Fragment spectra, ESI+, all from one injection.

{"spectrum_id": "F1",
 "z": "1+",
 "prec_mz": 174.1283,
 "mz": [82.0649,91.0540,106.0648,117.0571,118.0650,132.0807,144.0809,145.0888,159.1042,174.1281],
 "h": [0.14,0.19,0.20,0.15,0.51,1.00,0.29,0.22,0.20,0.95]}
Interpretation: [M+H]+ of 2,2,4-Trimethyl-1,2-dihydroquinoline (C12H15N); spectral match. c1ccc2c(c1)C(C)=CC(C)(C)N2. tR 37 s.
Annotated peaks: 174.1281: precursor; 159.1042: C11H13N+•; 145.0888: C10H11N+•; 144.0809: C10H10N+ loss of C2H6; 132.0807: C9H10N+ loss of C3H6; 118.0650: C8H8N+ loss of C4H8; 117.0571: C8H7N+•; 106.0648: C7H8N+ loss of C5H8; 91.0540: C7H7+ loss of C5H9N

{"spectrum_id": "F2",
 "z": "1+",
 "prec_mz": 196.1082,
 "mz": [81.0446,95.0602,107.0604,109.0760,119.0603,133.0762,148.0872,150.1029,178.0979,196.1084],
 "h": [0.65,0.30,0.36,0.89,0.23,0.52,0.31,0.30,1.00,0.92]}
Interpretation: Ion formula C9H14N3O2+; adduct and structure open. (p = 0.98). tR 43 s.
Annotated peaks: 196.1084: precursor; 178.0979: C9H12N3O+ loss of H2O; 150.1029: C8H12N3+ loss of CH2O2; 148.0872: C8H10N3+ loss of CH4O2; 133.0762: C8H9N2+ loss of CH5NO2; 119.0603: C7H7N2+ loss of C2H7NO2; 109.0760: C6H9N2+ loss of C3H5NO2; 107.0604: C6H7N2+ loss of C3H7NO2; 95.0602: C5H7N2+; 81.0446: C4H5N2+

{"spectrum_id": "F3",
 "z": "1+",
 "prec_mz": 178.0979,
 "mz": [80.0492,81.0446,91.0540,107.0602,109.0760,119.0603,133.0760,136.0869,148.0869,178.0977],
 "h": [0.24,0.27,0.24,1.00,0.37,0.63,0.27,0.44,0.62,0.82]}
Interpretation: Tentative composition C9H12N3O+. (p = 0.79). tR 43 s.
Annotated peaks: 178.0977: precursor; 148.0869: C8H10N3+ loss of CH2O; 136.0869: C7H10N3+ loss of C2H2O; 133.0760: C8H9N2+ loss of CH3NO; 119.0603: C7H7N2+ loss of C2H5NO; 109.0760: C6H9N2+ loss of C3H3NO; 107.0602: C6H7N2+ loss of C3H5NO; 91.0540: C7H7+ loss of C2H5N3O; 81.0446: C4H5N2+ loss of C5H7NO; 80.0492: C5H6N+ loss of C4H6N2O

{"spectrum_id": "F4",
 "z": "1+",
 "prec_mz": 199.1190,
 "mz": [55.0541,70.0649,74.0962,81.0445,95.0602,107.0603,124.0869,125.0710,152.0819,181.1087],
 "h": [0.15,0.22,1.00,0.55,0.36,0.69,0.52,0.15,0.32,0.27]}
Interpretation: Ion C8H15N4O2+, likely [M+H]+ of C8H14N4O2; structure open. (p = 0.85). tR 43 s.
Ranked candidates for C8H14N4O2 [M+H]+: 0.35 NCC(=O)NC(CO)Cc1cnc[nH]1; 0.65 other
Annotated peaks: 181.1087: C8H13N4O+ loss of H2O; 152.0819: C7H10N3O+ loss of CH5NO; 125.0710: C6H9N2O+ loss of C2H6N2O; 124.0869: C6H10N3+ loss of C2H5NO2; 107.0603: C6H7N2+ loss of C2H8N2O2; 95.0602: C5H7N2+; 81.0445: C4H5N2+; 74.0962: C4H12N+; 70.0649: C4H8N+; 55.0541: C4H7+

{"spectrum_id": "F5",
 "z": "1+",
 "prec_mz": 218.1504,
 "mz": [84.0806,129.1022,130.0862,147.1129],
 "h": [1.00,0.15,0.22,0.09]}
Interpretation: Ion formula C9H20N3O3+; adduct and structure open. Likely class: Carboxylic acids and derivatives. (p = 1.00). tR 43 s.
Annotated peaks: 147.1129: C6H15N2O2+ loss of C3H5NO; 130.0862: C6H12NO2+ loss of C3H8N2O; 129.1022: C6H13N2O+ loss of C3H7NO2; 84.0806: C5H10N+

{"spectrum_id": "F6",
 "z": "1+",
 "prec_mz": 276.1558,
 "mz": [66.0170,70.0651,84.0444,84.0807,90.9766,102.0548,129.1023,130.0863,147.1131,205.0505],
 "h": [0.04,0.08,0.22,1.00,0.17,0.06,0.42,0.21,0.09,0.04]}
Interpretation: Ion C11H22N3O5+, likely [M+H]+ of C11H21N3O5; structure open. (p = 0.95). tR 44 s.
Ranked candidates for C11H21N3O5 [M+H]+: 0.53 lysylglutamic acid, NCCCCC(N)C(=O)NC(CCC(=O)O)C(=O)O; 0.03 gamma-Glutamyllysine, NCCCCC(NC(=O)CCC(N)C(=O)O)C(=O)O; 0.44 other
Annotated peaks: 147.1131: C6H15N2O2+; 130.0863: C6H12NO2+; 129.1023: C6H13N2O+; 102.0548: C4H8NO2+; 84.0807: C5H10N+; 84.0444: C4H6NO+; 70.0651: C4H8N+

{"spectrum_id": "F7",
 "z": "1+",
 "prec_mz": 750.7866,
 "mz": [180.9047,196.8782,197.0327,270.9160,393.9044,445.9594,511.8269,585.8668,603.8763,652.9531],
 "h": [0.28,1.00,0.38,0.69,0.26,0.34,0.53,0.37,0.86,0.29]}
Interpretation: No annotation. tR 47 s.

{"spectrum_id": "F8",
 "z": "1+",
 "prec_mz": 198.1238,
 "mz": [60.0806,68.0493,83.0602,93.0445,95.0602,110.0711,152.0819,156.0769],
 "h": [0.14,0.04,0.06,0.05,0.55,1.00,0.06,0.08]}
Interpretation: Ion formula C9H16N3O2+; adduct and structure open. (p = 1.00). tR 48 s.
Annotated peaks: 156.0769: C6H10N3O2+ loss of C3H6; 152.0819: C7H10N3O+ loss of C2H6O; 110.0711: C5H8N3+ loss of C4H8O2; 95.0602: C5H7N2+; 93.0445: C5H5N2+; 83.0602: C4H7N2+; 68.0493: C4H6N+; 60.0806: C3H10N+

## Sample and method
Organism: Amycolatopsis japonicum
Instrument: Orbitrap ID-X
Preparation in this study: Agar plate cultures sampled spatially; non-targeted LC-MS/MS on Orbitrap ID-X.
Setting: agar plate
Dataset: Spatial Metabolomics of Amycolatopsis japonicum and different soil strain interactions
